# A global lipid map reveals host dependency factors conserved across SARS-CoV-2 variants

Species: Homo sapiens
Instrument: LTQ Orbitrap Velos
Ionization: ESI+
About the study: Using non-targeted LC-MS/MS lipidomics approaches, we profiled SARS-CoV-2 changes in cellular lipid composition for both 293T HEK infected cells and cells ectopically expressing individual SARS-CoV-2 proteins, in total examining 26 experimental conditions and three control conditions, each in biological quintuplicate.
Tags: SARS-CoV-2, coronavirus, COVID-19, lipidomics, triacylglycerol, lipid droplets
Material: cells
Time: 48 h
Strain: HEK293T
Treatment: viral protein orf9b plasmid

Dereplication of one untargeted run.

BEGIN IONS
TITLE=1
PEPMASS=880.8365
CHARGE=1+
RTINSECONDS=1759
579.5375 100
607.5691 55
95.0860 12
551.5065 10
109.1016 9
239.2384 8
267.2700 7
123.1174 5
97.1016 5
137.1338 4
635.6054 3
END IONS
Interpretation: Level 3: TG 52:0 | C55H106O6 | [M+NH4]+.
Peak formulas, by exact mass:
  607.5691 C39H75O4+
  579.5375 C37H71O4+
  551.5065 C35H67O4+
  267.2700 C18H35O+
  239.2384 C16H31O+
  123.1174 C9H15+
  109.1016 C8H13+
  97.1016 C7H13+
  95.0860 C7H11+

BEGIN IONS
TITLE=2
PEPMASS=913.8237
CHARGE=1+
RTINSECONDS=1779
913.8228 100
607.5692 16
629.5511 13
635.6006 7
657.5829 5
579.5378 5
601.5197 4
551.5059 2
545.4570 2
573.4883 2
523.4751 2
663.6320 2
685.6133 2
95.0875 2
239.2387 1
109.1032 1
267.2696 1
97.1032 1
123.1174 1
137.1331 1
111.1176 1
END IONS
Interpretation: C57H110NaO6+; most likely C57H110O6 as [M+Na]+. No structure assigned. Class: Glycerolipids.
Peak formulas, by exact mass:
  913.8228 C57H110NaO6+ (precursor)
  685.6133 C43H82NaO4+
  657.5829 C41H78NaO4+
  629.5511 C39H74NaO4+
  607.5692 C39H75O4+
  601.5197 C37H70NaO4+
  579.5378 C37H71O4+
  573.4883 C35H66NaO4+
  545.4570 C33H62NaO4+
  523.4751 C33H63O4+
  267.2696 C18H35O+
  239.2387 C16H31O+
  123.1174 C9H15+

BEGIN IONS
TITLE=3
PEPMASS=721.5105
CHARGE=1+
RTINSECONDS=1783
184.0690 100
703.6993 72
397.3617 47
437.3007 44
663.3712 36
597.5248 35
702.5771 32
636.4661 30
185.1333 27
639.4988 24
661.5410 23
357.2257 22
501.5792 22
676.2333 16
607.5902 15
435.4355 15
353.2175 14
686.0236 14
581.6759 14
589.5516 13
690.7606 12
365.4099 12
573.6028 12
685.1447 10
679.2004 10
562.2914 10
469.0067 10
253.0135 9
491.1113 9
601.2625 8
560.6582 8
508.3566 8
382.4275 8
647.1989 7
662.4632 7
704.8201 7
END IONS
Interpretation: Not annotated.

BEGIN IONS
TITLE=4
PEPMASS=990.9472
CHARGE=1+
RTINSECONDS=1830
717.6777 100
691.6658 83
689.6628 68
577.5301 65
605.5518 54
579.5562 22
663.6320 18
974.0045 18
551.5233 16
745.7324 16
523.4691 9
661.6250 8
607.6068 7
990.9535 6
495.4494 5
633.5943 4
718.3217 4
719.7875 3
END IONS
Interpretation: [M+NH4]+ of TG 60:1, C63H120O6 (rule-based lipid annotation).
Peak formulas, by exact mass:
  990.9535 C63H124NO6+ (precursor)
  717.6777 C47H89O4+
  691.6658 C45H87O4+
  663.6320 C43H83O4+
  607.6068 C40H79O3+
  605.5518 C39H73O4+

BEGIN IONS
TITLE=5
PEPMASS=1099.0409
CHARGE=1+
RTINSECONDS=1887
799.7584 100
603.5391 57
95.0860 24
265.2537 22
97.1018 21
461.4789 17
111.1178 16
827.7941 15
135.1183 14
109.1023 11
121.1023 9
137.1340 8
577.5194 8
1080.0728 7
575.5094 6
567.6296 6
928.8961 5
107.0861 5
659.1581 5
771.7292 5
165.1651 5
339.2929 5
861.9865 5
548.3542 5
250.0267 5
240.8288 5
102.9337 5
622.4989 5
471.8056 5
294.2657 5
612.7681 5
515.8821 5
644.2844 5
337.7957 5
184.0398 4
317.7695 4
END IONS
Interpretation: C71H136NO6+; most likely C71H132O6 as [M+NH4]+. No structure assigned. Class: Glycerolipids.
Peak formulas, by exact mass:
  799.7584 C53H99O4+
  771.7292 C51H95O4+
  265.2537 C18H33O+
  184.0398 C11H6NO2+
  165.1651 C12H21+
  137.1340 C10H17+
  135.1183 C10H15+
  121.1023 C9H13+
  111.1178 C8H15+
  109.1023 C8H13+
  107.0861 C8H11+
  97.1018 C7H13+
  95.0860 C7H11+

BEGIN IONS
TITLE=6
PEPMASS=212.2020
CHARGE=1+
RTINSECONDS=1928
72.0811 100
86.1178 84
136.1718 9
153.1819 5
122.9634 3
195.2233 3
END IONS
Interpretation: Ion formula C13H26NO+; adduct and structure open.
Peak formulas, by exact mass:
  72.0811 C4H10N+

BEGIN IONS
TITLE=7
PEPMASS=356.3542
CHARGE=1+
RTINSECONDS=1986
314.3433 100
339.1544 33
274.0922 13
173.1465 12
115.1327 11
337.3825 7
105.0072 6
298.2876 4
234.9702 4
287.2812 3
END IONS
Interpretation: Ion formula C22H46NO2+; adduct and structure open.
Peak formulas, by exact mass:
  314.3433 C20H44NO+ (C2H2O lost)
